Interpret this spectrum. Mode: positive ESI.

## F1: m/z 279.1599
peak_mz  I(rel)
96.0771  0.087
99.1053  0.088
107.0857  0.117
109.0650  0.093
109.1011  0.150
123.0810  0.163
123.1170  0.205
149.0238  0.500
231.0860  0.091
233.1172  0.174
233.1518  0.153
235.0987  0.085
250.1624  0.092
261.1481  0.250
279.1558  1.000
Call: Composition C16H23O4+; not identified further. RT = 26 s.
Possible structures for C16H22O4 [M+H]+ (probability): Octyl hydrogen phthalate, CCCCCCCCOC(=O)c1ccccc1C(=O)O (11%) | Diisobutyl phthalate, CC(C)COC(=O)c1ccccc1C(=O)OCC(C)C (4%) | 2-Methyl butyl propyl phthalate, CCCOC(=O)c1ccccc1C(=O)OCC(C)CC (3%) | Dibutyl phthalate, CCCCOC(=O)c1ccccc1C(=O)OCCCC (3%) | not listed (79%)
Assigned peaks: 107.0857 C8H11+ | 109.0650 C7H9O+ | 109.1011 C8H13+ | 123.0810 C8H11O+ | 123.1170 C9H15+ | 149.0238 C8H5O3+ | 233.1172 C14H17O3+ (C2H6O lost) | 261.1481 C16H21O3+ (H2O lost)

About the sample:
Species: Homo sapiens
Acquired on: LTQ Orbitrap Velos
Preparation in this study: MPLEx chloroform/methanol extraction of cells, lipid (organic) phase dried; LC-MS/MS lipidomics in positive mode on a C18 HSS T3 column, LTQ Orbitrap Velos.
Treatment: icMERS-CoV infection
Material: primary lung fibroblasts
Method: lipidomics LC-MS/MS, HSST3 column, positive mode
Time: 0 h
Data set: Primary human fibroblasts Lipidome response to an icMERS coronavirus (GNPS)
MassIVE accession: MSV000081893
